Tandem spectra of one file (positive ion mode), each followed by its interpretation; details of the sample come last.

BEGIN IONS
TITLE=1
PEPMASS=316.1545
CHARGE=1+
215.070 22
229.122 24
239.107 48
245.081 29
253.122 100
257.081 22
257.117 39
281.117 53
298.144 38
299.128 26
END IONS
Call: Composition C18H22NO4+; not identified further. Confidence 1.00. Retention 4.0 min.
Peaks:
- 215.070 C13H11O3+
- 229.122 C15H17O2+ loss of C3H5NO2
- 239.107 C16H15O2+ loss of C2H7NO2
- 245.081 C14H13O4+ loss of C4H9N
- 253.122 C17H17O2+ loss of CH5NO2
- 257.081 C15H13O4+ loss of C3H9N
- 257.117 C16H17O3+ loss of C2H5NO
- 281.117 C18H17O3+ loss of H2O + NH3
- 298.144 C18H20NO3+ loss of H2O
- 299.128 C18H19O4+ loss of NH3

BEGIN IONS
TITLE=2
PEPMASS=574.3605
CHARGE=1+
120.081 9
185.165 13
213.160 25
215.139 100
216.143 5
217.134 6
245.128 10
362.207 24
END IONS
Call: Ion C30H48N5O6+, likely [M+H]+ of C30H47N5O6; structure open. Confidence 0.99. Retention 3.6 min.
Peaks:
- 120.081 C8H10N+
- 185.165 C10H21N2O+
- 213.160 C11H21N2O2+
- 215.139 C10H19N2O3+
- 217.134 C13H17N2O+
- 245.128 C14H17N2O2+
- 362.207 C19H28N3O4+

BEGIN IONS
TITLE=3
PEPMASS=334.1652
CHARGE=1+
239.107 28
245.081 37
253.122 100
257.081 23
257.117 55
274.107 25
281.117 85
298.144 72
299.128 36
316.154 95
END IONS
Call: Composition C18H24NO5+; not identified further. Confidence 0.99. Retention 4.0 min.
Peaks:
- 239.107 C16H15O2+ loss of C2H9NO3
- 245.081 C14H13O4+ loss of C4H11NO
- 253.122 C17H17O2+ loss of CH7NO3
- 257.081 C15H13O4+ loss of C3H11NO
- 257.117 C16H17O3+ loss of C2H7NO2
- 274.107 C15H16NO4+ loss of C3H8O
- 281.117 C18H17O3+ loss of 2 H2O + NH3
- 298.144 C18H20NO3+ loss of 2 H2O
- 299.128 C18H19O4+ loss of H2O + NH3
- 316.154 C18H22NO4+ loss of H2O

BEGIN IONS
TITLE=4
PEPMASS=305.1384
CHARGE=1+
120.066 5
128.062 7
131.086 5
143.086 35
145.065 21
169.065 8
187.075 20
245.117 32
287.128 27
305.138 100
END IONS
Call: Composition C17H21O5+; not identified further. Confidence 0.99. Retention 3.8 min.
Peaks:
- 128.062 C10H8+•
- 131.086 C10H11+
- 143.086 C11H11+
- 145.065 C10H9O+
- 169.065 C12H9O+
- 187.075 C12H11O2+
- 245.117 C15H17O3+ loss of C2H4O2
- 287.128 C17H19O4+ loss of H2O
- 305.138 C17H21O5+ precursor

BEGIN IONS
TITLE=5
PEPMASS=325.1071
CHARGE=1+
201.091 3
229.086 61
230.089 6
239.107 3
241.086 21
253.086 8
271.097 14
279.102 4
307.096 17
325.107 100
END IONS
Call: Composition C19H17O5+; not identified further. Confidence 1.00. Retention 3.5 min.
Peaks:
- 201.091 C13H13O2+
- 229.086 C14H13O3+ loss of C5H4O2
- 239.107 C16H15O2+ loss of C3H2O3
- 241.086 C15H13O3+ loss of C4H4O2
- 253.086 C16H13O3+ loss of C3H4O2
- 271.097 C16H15O4+ loss of C3H2O
- 279.102 C18H15O3+ loss of CH2O2
- 307.096 C19H15O4+ loss of H2O
- 325.107 C19H17O5+ precursor

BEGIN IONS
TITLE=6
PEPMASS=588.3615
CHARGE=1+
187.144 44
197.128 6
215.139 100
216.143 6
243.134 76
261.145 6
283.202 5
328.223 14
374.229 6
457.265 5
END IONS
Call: Ion C27H50N5O9+, likely [M+H]+ of C27H49N5O9; structure open. Confidence 0.99. Retention 3.6 min.
Peaks:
- 187.144 C9H19N2O2+
- 197.128 C10H17N2O2+
- 215.139 C10H19N2O3+
- 243.134 C11H19N2O4+
- 261.145 C11H21N2O5+
- 283.202 C15H27N2O3+
- 328.223 C16H30N3O4+
- 374.229 C17H32N3O6+
- 457.265 C21H37N4O7+

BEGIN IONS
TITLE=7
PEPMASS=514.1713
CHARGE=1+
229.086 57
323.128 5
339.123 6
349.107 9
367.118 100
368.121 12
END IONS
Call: Composition C26H28NO10+; not identified further. Confidence 0.94. Retention 4.1 min.
Peaks:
- 229.086 C14H13O3+
- 323.128 C20H19O4+
- 339.123 C20H19O5+
- 349.107 C21H17O5+
- 367.118 C21H19O6+

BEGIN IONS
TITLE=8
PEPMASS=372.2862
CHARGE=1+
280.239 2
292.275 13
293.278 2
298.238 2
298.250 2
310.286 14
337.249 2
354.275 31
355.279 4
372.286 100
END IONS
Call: Ion C19H38N3O4+, likely [M+H]+ of C19H37N3O4; structure open. Confidence 0.86. Retention 3.5 min.
Peaks:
- 280.239 C16H30N3O+ loss of C3H8O3
- 292.275 C18H34N3+ loss of CH4O4
- 298.238 C17H32NO3+ loss of C2H6N2O
- 298.250 C16H32N3O2+ loss of C3H6O2
- 310.286 C18H36N3O+ loss of CH2O3
- 337.249 C19H33N2O3+ loss of H2O + NH3
- 354.275 C19H36N3O3+ loss of H2O
- 372.286 C19H38N3O4+ precursor

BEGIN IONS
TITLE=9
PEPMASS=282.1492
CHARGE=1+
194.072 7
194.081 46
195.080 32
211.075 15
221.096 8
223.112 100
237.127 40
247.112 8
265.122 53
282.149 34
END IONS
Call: Composition C18H20NO2+; not identified further. Confidence 0.99. Retention 3.7 min.
Peaks:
- 195.080 C14H11O+ loss of C4H9NO
- 211.075 C14H11O2+ loss of C4H9N
- 221.096 C16H13O+ loss of C2H7NO
- 223.112 C16H15O+ loss of C2H5NO
- 237.127 C17H17O+ loss of CH3NO
- 247.112 C18H15O+ loss of H2O + NH3
- 265.122 C18H17O2+ loss of NH3
- 282.149 C18H20NO2+ precursor

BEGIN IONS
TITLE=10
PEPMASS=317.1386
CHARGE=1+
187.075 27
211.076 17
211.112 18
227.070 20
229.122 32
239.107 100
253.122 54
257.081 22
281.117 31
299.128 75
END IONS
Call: Composition C18H21O5+; not identified further. Confidence 1.00. Retention 3.9 min.
Peaks:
- 187.075 C12H11O2+
- 211.076 C14H11O2+
- 211.112 C15H15O+
- 227.070 C14H11O3+ loss of C4H10O2
- 229.122 C15H17O2+ loss of C3H4O3
- 239.107 C16H15O2+ loss of C2H6O3
- 253.122 C17H17O2+ loss of CH2O2 + H2O
- 257.081 C15H13O4+ loss of C3H8O
- 281.117 C18H17O3+ loss of 2 H2O
- 299.128 C18H19O4+ loss of H2O

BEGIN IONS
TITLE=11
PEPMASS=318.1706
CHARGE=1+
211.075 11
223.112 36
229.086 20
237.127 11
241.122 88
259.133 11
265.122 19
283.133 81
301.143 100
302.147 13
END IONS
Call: Tentative composition C18H24NO4+. Confidence 0.82. Retention 3.7 min.
Peaks:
- 223.112 C16H15O+ loss of C2H9NO3
- 229.086 C14H13O3+ loss of C4H11NO
- 237.127 C17H17O+ loss of CH7NO3
- 241.122 C16H17O2+ loss of C2H7NO2
- 259.133 C16H19O3+ loss of C2H5NO
- 265.122 C18H17O2+ loss of 2 H2O + NH3
- 283.133 C18H19O3+ loss of H2O + NH3
- 301.143 C18H21O4+ loss of NH3

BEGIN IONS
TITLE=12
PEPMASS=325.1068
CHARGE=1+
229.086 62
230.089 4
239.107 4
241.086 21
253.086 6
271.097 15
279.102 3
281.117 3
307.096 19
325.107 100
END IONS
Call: Composition C19H17O5+; not identified further. Confidence 1.00. Retention 4.0 min.
Peaks:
- 229.086 C14H13O3+ loss of C5H4O2
- 239.107 C16H15O2+ loss of C3H2O3
- 241.086 C15H13O3+ loss of C4H4O2
- 253.086 C16H13O3+ loss of C3H4O2
- 271.097 C16H15O4+ loss of C3H2O
- 279.102 C18H15O3+ loss of CH2O2
- 281.117 C18H17O3+ loss of CO2
- 307.096 C19H15O4+ loss of H2O
- 325.107 C19H17O5+ precursor
Structure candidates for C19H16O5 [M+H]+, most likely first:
- CC=CC=CC1=CC2=CC(=O)C3(C)OC(=O)C(C(C)=O)=C3C2=CO1 0.05
- CCc1cc(=O)oc2c1c1c(c3oc(C)cc(=O)c32)C=C(C)CO1 0.05
- other 0.90

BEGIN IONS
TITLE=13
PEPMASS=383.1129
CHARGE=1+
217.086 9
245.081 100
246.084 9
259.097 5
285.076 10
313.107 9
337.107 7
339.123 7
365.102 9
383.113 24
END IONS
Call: Composition C21H19O7+; not identified further. Confidence 1.00. Retention 3.7 min.
Peaks:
- 217.086 C13H13O3+
- 245.081 C14H13O4+
- 259.097 C15H15O4+
- 285.076 C16H13O5+ loss of C5H6O2
- 313.107 C18H17O5+ loss of C3H2O2
- 337.107 C20H17O5+ loss of CH2O2
- 339.123 C20H19O5+ loss of CO2
- 365.102 C21H17O6+ loss of H2O
- 383.113 C21H19O7+ precursor

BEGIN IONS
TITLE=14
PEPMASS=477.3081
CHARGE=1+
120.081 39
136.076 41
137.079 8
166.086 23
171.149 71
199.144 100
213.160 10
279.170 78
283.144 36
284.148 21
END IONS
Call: Ion C25H41N4O5+, likely [M+H]+ of C25H40N4O5; structure open. Confidence 0.98. Retention 3.6 min.
Peaks:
- 120.081 C8H10N+
- 136.076 C8H10NO+
- 166.086 C9H12NO2+
- 171.149 C9H19N2O+
- 199.144 C10H19N2O2+
- 213.160 C11H21N2O2+
- 279.170 C15H23N2O3+
- 284.148 C12H20N4O4+•

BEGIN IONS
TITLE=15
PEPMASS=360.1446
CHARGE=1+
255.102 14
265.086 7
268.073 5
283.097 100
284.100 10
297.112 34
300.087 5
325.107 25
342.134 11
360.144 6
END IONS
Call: Composition C19H22NO6+; not identified further. Confidence 0.99. Retention 3.8 min.
Peaks:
- 255.102 C16H15O3+
- 265.086 C17H13O3+ loss of C2H9NO3
- 283.097 C17H15O4+ loss of C2H7NO2
- 297.112 C18H17O4+ loss of CH5NO2
- 300.087 C16H14NO5+ loss of C3H8O
- 325.107 C19H17O5+ loss of H2O + NH3
- 342.134 C19H20NO5+ loss of H2O
- 360.144 C19H22NO6+ precursor

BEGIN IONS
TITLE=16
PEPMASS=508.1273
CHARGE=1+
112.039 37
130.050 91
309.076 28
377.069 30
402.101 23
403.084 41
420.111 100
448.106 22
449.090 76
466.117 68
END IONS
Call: Ion C23H26NO10S+, likely [M+H]+ of C23H25NO10S; structure open. Confidence 0.98. Retention 4.1 min.
Peaks:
- 112.039 C5H6NO2+
- 130.050 C5H8NO3+
- 309.076 C18H13O5+
- 377.069 C18H17O7S+
- 402.101 C20H20NO6S+
- 403.084 C20H19O7S+
- 420.111 C20H22NO7S+ loss of C3H4O3
- 448.106 C21H22NO8S+ loss of C2H4O2
- 449.090 C21H21O9S+ loss of C2H5NO
- 466.117 C21H24NO9S+ loss of C2H2O

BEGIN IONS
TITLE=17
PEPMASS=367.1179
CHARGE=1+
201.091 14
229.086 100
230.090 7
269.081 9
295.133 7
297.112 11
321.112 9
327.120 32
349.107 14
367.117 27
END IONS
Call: Composition C21H19O6+; not identified further. Confidence 0.99. Retention 3.7 min.
Peaks:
- 201.091 C13H13O2+
- 229.086 C14H13O3+
- 269.081 C16H13O4+ loss of C5H6O2
- 295.133 C19H19O3+ loss of C2O3
- 297.112 C18H17O4+ loss of C3H2O2
- 321.112 C20H17O4+ loss of CH2O2
- 349.107 C21H17O5+ loss of H2O
- 367.117 C21H19O6+ precursor

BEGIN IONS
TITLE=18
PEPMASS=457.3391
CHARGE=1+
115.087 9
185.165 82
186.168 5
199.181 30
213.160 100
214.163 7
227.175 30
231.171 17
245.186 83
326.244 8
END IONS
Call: Ion C23H45N4O5+, likely [M+H]+ of C23H44N4O5; structure open. Confidence 0.99. Retention 3.5 min.
Peaks:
- 115.087 C5H11N2O+
- 185.165 C10H21N2O+
- 199.181 C11H23N2O+
- 213.160 C11H21N2O2+
- 227.175 C12H23N2O2+
- 231.171 C11H23N2O3+
- 245.186 C12H25N2O3+
- 326.244 C17H32N3O3+

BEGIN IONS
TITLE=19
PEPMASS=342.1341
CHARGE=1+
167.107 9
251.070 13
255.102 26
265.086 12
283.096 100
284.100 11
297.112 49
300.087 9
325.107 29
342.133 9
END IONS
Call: Tentative composition C19H20NO5+. Confidence 0.79. Retention 3.9 min.
Peaks:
- 167.107 C10H15O2+
- 251.070 C16H11O3+ loss of C3H9NO2
- 255.102 C16H15O3+ loss of C3H5NO2
- 265.086 C17H13O3+ loss of C2H7NO2
- 283.096 C17H15O4+ loss of C2H5NO
- 297.112 C18H17O4+ loss of CH3NO
- 300.087 C16H14NO5+ loss of C3H6
- 325.107 C19H17O5+ loss of NH3
- 342.133 C19H20NO5+ precursor

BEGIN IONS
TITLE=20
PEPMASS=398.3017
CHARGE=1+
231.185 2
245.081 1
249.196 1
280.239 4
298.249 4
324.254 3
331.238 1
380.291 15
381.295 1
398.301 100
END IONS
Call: Ion C21H40N3O4+, likely [M+H]+ of C21H39N3O4; structure open. Confidence 0.89. Retention 3.9 min.
Peaks:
- 249.196 C15H25N2O+
- 280.239 C16H30N3O+
- 298.249 C16H32N3O2+
- 324.254 C19H34NO3+ loss of C2H6N2O
- 331.238 C20H31N2O2+ loss of CH9NO2
- 380.291 C21H38N3O3+ loss of H2O
- 398.301 C21H40N3O4+ precursor

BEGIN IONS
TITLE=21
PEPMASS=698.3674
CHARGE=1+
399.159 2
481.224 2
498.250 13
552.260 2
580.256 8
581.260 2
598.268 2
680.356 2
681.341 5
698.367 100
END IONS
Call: The ion is best explained as C35H49FN7O7+. Retention 3.9 min.
Peaks:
- 580.256 C30H35FN5O6+
- 598.268 C30H37FN5O7+
- 680.356 C35H47FN7O6+ loss of H2O
- 681.341 C35H46FN6O7+ loss of NH3
- 698.367 C35H49FN7O7+ precursor

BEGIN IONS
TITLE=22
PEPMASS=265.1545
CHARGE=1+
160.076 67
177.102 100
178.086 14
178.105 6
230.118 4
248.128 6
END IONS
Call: Ion C14H21N2O3+, likely [M+H]+ of C14H20N2O3; structure open. Class: Benzene and substituted derivatives. Confidence 0.97. Retention 4.0 min.
Peaks:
- 160.076 C10H10NO+
- 177.102 C10H13N2O+ loss of C4H8O2
- 178.086 C10H12NO2+ loss of C4H9NO
- 230.118 C14H16NO2+ loss of H2O + NH3
- 248.128 C14H18NO3+ loss of NH3

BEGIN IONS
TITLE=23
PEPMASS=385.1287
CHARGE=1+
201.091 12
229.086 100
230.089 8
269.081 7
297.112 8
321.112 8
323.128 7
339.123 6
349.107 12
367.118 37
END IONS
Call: Composition C21H21O7+; not identified further. Confidence 1.00. Retention 4.2 min.
Peaks:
- 201.091 C13H13O2+
- 229.086 C14H13O3+
- 269.081 C16H13O4+
- 297.112 C18H17O4+ loss of C3H4O3
- 321.112 C20H17O4+ loss of CH2O2 + H2O
- 323.128 C20H19O4+ loss of CH2O3
- 339.123 C20H19O5+ loss of CH2O2
- 349.107 C21H17O5+ loss of 2 H2O
- 367.118 C21H19O6+ loss of H2O

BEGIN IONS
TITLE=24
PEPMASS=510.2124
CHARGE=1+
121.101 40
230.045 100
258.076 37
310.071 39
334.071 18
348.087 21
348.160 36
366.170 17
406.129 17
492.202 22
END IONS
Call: C28H31NO8, [M+H]+: Hygrocin D or an isomer (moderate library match). C1(=O)C=C2NC(=O)C3C=C(C)C(=O)OC(C)C(O)C=CC(CC)CCC(=O)c4c(O)c(C)cc(c41)C23O. Retention 3.9 min.
Peaks:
- 121.101 C9H13+
- 230.045 C12H8NO4+
- 258.076 C14H12NO4+
- 310.071 C17H12NO5+
- 334.071 C19H12NO5+
- 348.087 C20H14NO5+
- 348.160 C22H22NO3+
- 366.170 C22H24NO4+
- 406.129 C23H20NO6+
- 492.202 C28H30NO7+ loss of H2O

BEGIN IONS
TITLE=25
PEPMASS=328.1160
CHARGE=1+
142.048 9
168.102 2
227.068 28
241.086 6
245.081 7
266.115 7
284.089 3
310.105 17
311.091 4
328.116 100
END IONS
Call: Ion C16H19NNaO5+, likely [M+Na]+ of C16H19NO5; structure open. Confidence 0.92. Retention 3.8 min.
Peaks:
- 142.048 C4H9NNaO3+
- 168.102 C9H14NO2+
- 227.068 C12H12NaO3+
- 241.086 C15H13O3+ loss of CH6NNaO2
- 245.081 C14H13O4+ loss of C2H6NNaO
- 266.115 C15H17NNaO2+ loss of CH2O3
- 284.089 C14H15NNaO4+ loss of C2H4O
- 310.105 C16H17NNaO4+ loss of H2O
- 328.116 C16H19NNaO5+ precursor

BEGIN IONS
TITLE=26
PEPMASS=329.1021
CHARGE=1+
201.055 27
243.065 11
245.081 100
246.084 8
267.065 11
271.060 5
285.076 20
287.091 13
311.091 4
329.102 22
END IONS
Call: Ion C18H17O6+, likely [M+H]+ of C18H16O6; structure open. Confidence 0.98. Retention 3.7 min.
Peaks:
- 201.055 C12H9O3+
- 243.065 C14H11O4+ loss of C4H6O2
- 245.081 C14H13O4+ loss of C4H4O2
- 267.065 C16H11O4+ loss of C2H6O2
- 271.060 C15H11O5+ loss of C3H6O
- 285.076 C16H13O5+ loss of C2H4O
- 287.091 C16H15O5+ loss of C2H2O
- 311.091 C18H15O5+ loss of H2O
- 329.102 C18H17O6+ precursor
Structure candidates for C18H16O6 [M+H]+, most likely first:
- CC(O)Cc1cc(=O)c2c(Cc3cc(O)cc(=O)o3)cccc2o1 (in silico) 0.19
- other 0.81

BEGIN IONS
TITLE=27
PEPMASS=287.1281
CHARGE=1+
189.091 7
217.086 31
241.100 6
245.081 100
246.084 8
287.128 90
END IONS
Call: Composition C17H19O4+; not identified further. Confidence 1.00. Retention 3.7 min.
Peaks:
- 189.091 C12H13O2+ loss of C5H6O2
- 217.086 C13H13O3+ loss of C4H6O
- 245.081 C14H13O4+ loss of C3H6
- 287.128 C17H19O4+ precursor

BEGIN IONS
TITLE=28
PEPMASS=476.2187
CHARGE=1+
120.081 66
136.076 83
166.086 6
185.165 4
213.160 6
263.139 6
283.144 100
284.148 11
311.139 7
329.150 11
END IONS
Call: Ion C27H30N3O5+, likely [M+H]+ of C27H29N3O5; structure open. Confidence 0.97. Retention 3.5 min.
Peaks:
- 120.081 C8H10N+
- 136.076 C8H10NO+
- 166.086 C9H12NO2+
- 185.165 C10H21N2O+
- 213.160 C11H21N2O2+
- 263.139 C14H19N2O3+
- 283.144 C17H19N2O2+
- 311.139 C18H19N2O3+
- 329.150 C18H21N2O4+
Structure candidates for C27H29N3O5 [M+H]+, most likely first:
- Phe-Tyr-Phe, NC(Cc1ccccc1)C(=O)NC(Cc1ccc(O)cc1)C(=O)NC(Cc1ccccc1)C(=O)O 0.49
- Tyr-Phe-Phe, NC(Cc1ccc(O)cc1)C(=O)NC(Cc1ccccc1)C(=O)NC(Cc1ccccc1)C(=O)O 0.13
- Phe-Phe-Tyr, NC(Cc1ccccc1)C(=O)NC(Cc1ccccc1)C(=O)NC(Cc1ccc(O)cc1)C(=O)O 0.11
- other 0.27

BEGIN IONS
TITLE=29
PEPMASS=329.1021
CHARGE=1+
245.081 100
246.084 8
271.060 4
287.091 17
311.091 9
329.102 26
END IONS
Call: Ion C18H17O6+, likely [M+H]+ of C18H16O6; structure open. Confidence 0.89. Retention 4.0 min.
Peaks:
- 245.081 C14H13O4+ loss of C4H4O2
- 271.060 C15H11O5+ loss of C3H6O
- 287.091 C16H15O5+ loss of C2H2O
- 311.091 C18H15O5+ loss of H2O
- 329.102 C18H17O6+ precursor

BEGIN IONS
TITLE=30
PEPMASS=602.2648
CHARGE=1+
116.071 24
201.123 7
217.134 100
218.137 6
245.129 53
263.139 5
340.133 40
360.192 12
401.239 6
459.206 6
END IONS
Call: Ion C29H40N5O7S+, likely [M+H]+ of C29H39N5O7S; structure open. Confidence 0.99. Retention 3.8 min.
Peaks:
- 116.071 C5H10NO2+
- 201.123 C9H17N2O3+
- 217.134 C13H17N2O+
- 245.129 C14H17N2O2+
- 263.139 C14H19N2O3+
- 340.133 C15H22N3O4S+
- 401.239 C18H33N4O6+
- 459.206 C23H31N4O4S+
Structure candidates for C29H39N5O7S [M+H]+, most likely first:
- CSCCC(NC(=O)C1CCC(=O)N1)C(=O)N1CCCC1C(=O)NC(Cc1ccccc1)C(=O)N1CCCC1C(=O)O (in silico) 0.22
- other 0.78

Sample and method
Instrument: Q Exactive
Run type: pooled QC
Method: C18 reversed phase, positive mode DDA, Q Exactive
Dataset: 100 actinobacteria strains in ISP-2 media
